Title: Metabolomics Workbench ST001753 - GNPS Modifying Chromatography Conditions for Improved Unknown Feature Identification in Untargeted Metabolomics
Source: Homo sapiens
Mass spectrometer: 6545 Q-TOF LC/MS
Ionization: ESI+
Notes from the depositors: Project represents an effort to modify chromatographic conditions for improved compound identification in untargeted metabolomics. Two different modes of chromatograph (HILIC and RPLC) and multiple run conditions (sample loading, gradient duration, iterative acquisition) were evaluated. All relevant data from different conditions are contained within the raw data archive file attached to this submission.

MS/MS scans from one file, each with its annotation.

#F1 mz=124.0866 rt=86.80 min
124.086;999 "C6H10N3+ (precursor)"
83.060;994 "C4H7N2+ (loss of C2H3N)"
42.034;903 "C2H4N+ (loss of C4H6N2)"
107.060;74 "C6H7N2+ (loss of NH3)"
108.082;40
106.066;36
Call: Composition C6H10N3+; not identified further.

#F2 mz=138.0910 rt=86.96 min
138.090;999 "C8H12NO+ (precursor)"
121.088;278 "C8H11N+•"
95.072;147
96.080;110 "C6H10N+ (loss of C2H2O)"
96.044;101 "C5H6NO+ (loss of C3H6)"
42.034;97 "C2H4N+ (loss of C6H8O)"
122.058;79
93.035;64
109.088;34
120.075;21
77.037;19
41.037;10
Call: Composition C8H12NO+; not identified further.
Possible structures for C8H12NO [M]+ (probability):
  20% 1-hydroxy-2,4,6-trimethylpyridin-1-ium, Cc1cc(C)[n+](O)c(C)c1
  6% 1-hydroxy-2,3,4-trimethylpyridin-1-ium, Cc1cc[n+](O)c(C)c1C
  4% Cc1ccc(C=[N+](C)C)o1 (in silico)
  70% something else

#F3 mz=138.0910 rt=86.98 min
138.091;999 "C8H12NO+ (precursor)"
121.090;356 "C8H11N+•"
95.073;137
96.080;116 "C6H10N+ (loss of C2H2O)"
110.098;98
82.065;97 "C5H8N+ (loss of C3H4O)"
69.068;57
94.064;46 "C6H8N+ (loss of C2H4O)"
91.054;44 "C7H7+ (loss of CH5NO)"
41.038;39 "C3H5+ (loss of C5H7NO)"
121.037;33
95.051;30
93.068;29
53.037;27
108.079;20
82.083;14
Call: Composition C8H12NO+; not identified further.
Possible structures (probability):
  9% 2,4,6-Trimethylpyridine 1-oxide, Cc1cc(C)[n+]([O-])c(C)c1 as [M+H]+
  7% 1-hydroxy-3,4,5-trimethylpyridin-1-ium, Cc1c[n+](O)cc(C)c1C as [M]+
  6% 1-hydroxy-2,3,6-trimethylpyridin-1-ium, Cc1ccc(C)[n+](O)c1C as [M]+
  78% something else

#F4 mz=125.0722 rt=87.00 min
84.044;999 "C4H6NO+ (loss of C2H3N)"
42.035;714 "C2H4N+ (loss of C4H5NO)"
125.071;195 "C6H9N2O+ (precursor)"
43.054;180 "C3H7+ (loss of C3H2N2O)"
68.012;173 "C3H2NO+ (loss of C3H7N)"
81.046;171 "C4H5N2+ (loss of C2H4O)"
68.981;139
55.054;125 "C4H7+ (loss of C2H2N2O)"
66.034;107 "C4H4N+ (loss of C2H5NO)"
108.042;80
Call: Composition C6H9N2O+; not identified further.

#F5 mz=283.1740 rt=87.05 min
45.034;999 "C2H5O+"
89.060;768 "C4H9O2+ (piece *CCOCCO)"
133.087;340
177.090;134
96.056;97
71.086;65 "C5H11+"
255.224;62
163.113;58
Call: Best structure, with high confidence: Hexaethylene glycol, OCCOCCOCCOCCOCCOCCO (C12H26O7, [M+H]+). Class: Organooxygen compounds.
Possible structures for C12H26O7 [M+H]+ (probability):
  95% Hexaethylene glycol, OCCOCCOCCOCCOCCOCCO
  5% something else

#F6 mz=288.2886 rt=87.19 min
288.289;999 "C17H38NO2+ (precursor)"
106.087;208
43.055;169 "C3H7+"
71.085;169 "C5H11+"
57.069;160 "C4H9+"
57.034;109 "C3H5O+"
246.137;79
229.129;72
88.074;65
85.099;58
213.103;53
81.069;36 "C6H9+"
157.098;24
Call: Composition C17H38NO2+; not identified further.

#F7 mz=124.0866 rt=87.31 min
124.087;999 "C6H10N3+ (precursor)"
42.035;815 "C2H4N+ (loss of C4H6N2)"
83.061;610 "C4H7N2+ (loss of C2H3N)"
107.061;188 "C6H7N2+ (loss of NH3)"
66.033;55 "C4H4N+ (loss of C2H6N2)"
106.064;53
68.057;46
79.053;35
Call: Composition C6H10N3+; not identified further.

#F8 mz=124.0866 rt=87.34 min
124.086;999 "C6H10N3+ (precursor)"
42.034;563 "C2H4N+ (loss of C4H6N2)"
83.060;421 "C4H7N2+ (loss of C2H3N)"
66.034;242 "C4H4N+ (loss of C2H6N2)"
67.054;116 "C5H7+ (loss of CH3N3)"
82.999;87
67.980;80
107.060;64 "C6H7N2+ (loss of NH3)"
68.983;54
56.054;26
Call: Composition C6H10N3+; not identified further.

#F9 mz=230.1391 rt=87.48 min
230.139;999 "C12H16N5+ (precursor)"
124.087;411 "C6H10N3+"
82.065;297 "C5H8N+"
149.080;206
56.050;150 "C3H6N+"
57.070;148 "C4H9+"
125.091;125
107.061;89 "C6H7N2+"
199.058;89
66.034;84 "C4H4N+"
148.087;58 "C8H10N3+ (loss of C4H6N2)"
189.112;48 "C10H13N4+ (loss of C2H3N)"
62.062;25
83.060;24 "C4H7N2+"
149.936;21
Call: Composition C12H16N5+; not identified further. Class: Diazines.

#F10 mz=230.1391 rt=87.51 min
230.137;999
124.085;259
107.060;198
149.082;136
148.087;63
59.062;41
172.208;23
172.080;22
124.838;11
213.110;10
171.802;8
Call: Not annotated.

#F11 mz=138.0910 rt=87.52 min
138.090;999 "C8H12NO+ (precursor)"
121.088;614 "C8H11N+•"
95.073;166
77.038;122 "C6H5+ (loss of C2H7NO)"
106.063;64
79.053;44
104.049;44 "C7H6N+ (loss of CH6O)"
105.069;41
103.048;41
94.062;39
123.069;24
Call: Likely formula C8H11NO ([M+H]+, ion C8H12NO+).
Possible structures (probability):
  25% 2,4,6-Trimethylpyridine 1-oxide, Cc1cc(C)[n+]([O-])c(C)c1 as [M+H]+
  13% 1-hydroxy-2,4,5-trimethylpyridin-1-ium, Cc1cc(C)[n+](O)cc1C as [M]+
  9% 1-hydroxy-2,3,6-trimethylpyridin-1-ium, Cc1ccc(C)[n+](O)c1C as [M]+
  7% 1-hydroxy-2,3,4-trimethylpyridin-1-ium, Cc1cc[n+](O)c(C)c1C as [M]+
  4% 2,3,5-trimethyl-1-oxidopyridin-1-ium, Cc1cc(C)c(C)[n+]([O-])c1 as [M+H]+
  42% something else

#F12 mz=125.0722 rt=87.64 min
84.043;999 "C4H6NO+ (loss of C2H3N)"
68.011;216
43.018;214 "C2H3O+ (loss of C4H6N2)"
55.054;207 "C4H7+ (loss of C2H2N2O)"
45.034;143 "C2H5O+ (loss of C4H4N2)"
108.060;128
42.034;116 "C2H4N+ (loss of C4H5NO)"
Call: Composition C6H9N2O+; not identified further.

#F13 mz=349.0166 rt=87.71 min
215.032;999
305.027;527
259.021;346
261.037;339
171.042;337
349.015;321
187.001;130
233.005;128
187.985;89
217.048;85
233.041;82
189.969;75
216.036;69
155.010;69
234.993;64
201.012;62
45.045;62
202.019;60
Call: No confident match or formula.

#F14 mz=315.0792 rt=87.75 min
315.080;999 "C10H16N2NaO8+ (precursor)"
163.071;102 "C5H11N2O4+"
182.040;100
257.074;80
183.967;60
132.062;52
45.046;50
225.079;48
239.067;43 "C10H11N2O5+ (loss of H5NaO3)"
178.082;33 "C8H13NNaO2+"
70.064;30
271.152;11
101.058;8
163.119;7
Call: Best structure, with high confidence: EDTA, O=C(O)CN(CCN(CC(=O)O)CC(=O)O)CC(=O)O (C10H16N2O8, [M+Na]+).
Possible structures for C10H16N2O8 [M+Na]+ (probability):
  91% EDTA, O=C(O)CN(CCN(CC(=O)O)CC(=O)O)CC(=O)O
  9% something else

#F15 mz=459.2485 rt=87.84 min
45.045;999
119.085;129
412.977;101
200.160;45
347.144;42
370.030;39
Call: Unknown.

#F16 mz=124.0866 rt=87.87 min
42.035;999 "C2H4N+ (loss of C4H6N2)"
124.087;690 "C6H10N3+ (precursor)"
83.061;684 "C4H7N2+ (loss of C2H3N)"
107.059;132
106.065;127
96.055;63 "C4H6N3+ (loss of C2H4)"
66.033;56 "C4H4N+ (loss of C2H6N2)"
95.073;52
Call: Composition C6H10N3+; not identified further.

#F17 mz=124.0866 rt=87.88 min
83.060;999 "C4H7N2+ (loss of C2H3N)"
124.086;947 "C6H10N3+ (precursor)"
42.034;924 "C2H4N+ (loss of C4H6N2)"
56.050;152 "C3H6N+ (loss of C3H4N2)"
97.040;149
107.060;114 "C6H7N2+ (loss of NH3)"
107.070;113
43.018;89
109.075;63
69.046;57
80.058;53
Call: Composition C6H10N3+; not identified further.

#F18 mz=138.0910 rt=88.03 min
138.090;999 "C8H12NO+ (precursor)"
121.089;673 "C8H11N+•"
121.038;184
43.018;157 "C2H3O+ (loss of C6H9N)"
77.039;121 "C6H5+ (loss of C2H7NO)"
95.071;104
67.052;84
108.081;77 "C7H10N+ (loss of CH2O)"
119.063;77
53.038;69 "C4H5+ (loss of C4H7NO)"
95.047;54
110.094;50
80.049;30 "C5H6N+ (loss of C3H6O)"
Call: Composition C8H12NO+; not identified further.
Possible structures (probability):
  17% 2,4,6-Trimethylpyridine 1-oxide, Cc1cc(C)[n+]([O-])c(C)c1 as [M+H]+
  9% 1-hydroxy-3,4,5-trimethylpyridin-1-ium, Cc1c[n+](O)cc(C)c1C as [M]+
  9% 1-hydroxy-2,3,4-trimethylpyridin-1-ium, Cc1cc[n+](O)c(C)c1C as [M]+
  8% 1-hydroxy-2,3,6-trimethylpyridin-1-ium, Cc1ccc(C)[n+](O)c1C as [M]+
  4% 2,4,5-trimethyl-1-oxidopyridin-1-ium, Cc1cc(C)[n+]([O-])cc1C as [M+H]+
  53% something else

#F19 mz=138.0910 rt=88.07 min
138.091;999 "C8H12NO+ (precursor)"
121.089;587 "C8H11N+•"
96.082;124 "C6H10N+ (loss of C2H2O)"
111.055;99
95.069;90
67.053;86 "C5H7+ (loss of C3H5NO)"
94.065;79 "C6H8N+ (loss of C2H4O)"
110.095;79 "C7H12N+ (loss of CO)"
43.019;77
81.057;57
77.038;46 "C6H5+ (loss of C2H7NO)"
41.038;23
Call: Composition C8H12NO+; not identified further.
Possible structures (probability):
  17% 2,4,6-Trimethylpyridine 1-oxide, Cc1cc(C)[n+]([O-])c(C)c1 as [M+H]+
  9% 1-hydroxy-3,4,5-trimethylpyridin-1-ium, Cc1c[n+](O)cc(C)c1C as [M]+
  9% 1-hydroxy-2,3,4-trimethylpyridin-1-ium, Cc1cc[n+](O)c(C)c1C as [M]+
  8% 1-hydroxy-2,3,6-trimethylpyridin-1-ium, Cc1ccc(C)[n+](O)c1C as [M]+
  4% 2,4,5-trimethyl-1-oxidopyridin-1-ium, Cc1cc(C)[n+]([O-])cc1C as [M+H]+
  53% something else

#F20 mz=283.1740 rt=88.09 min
45.034;999 "C2H5O+"
89.059;592 "C4H9O2+ (piece *CCOCCO)"
177.086;268
133.085;150 "C6H13O3+ (piece *CCOCCOCCO)"
43.018;147 "C2H3O+"
141.093;123
127.073;121
134.091;65
169.085;65 "C9H13O3+"
119.086;57 "C9H11+"
126.124;48
177.149;44 "C9H21O3+"
88.073;40
115.075;37
196.121;35
Call: Best structure, with high confidence: Hexaethylene glycol, OCCOCCOCCOCCOCCOCCO (C12H26O7, [M+H]+). Class: Organooxygen compounds.
Possible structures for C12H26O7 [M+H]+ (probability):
  93% Hexaethylene glycol, OCCOCCOCCOCCOCCOCCO
  7% something else
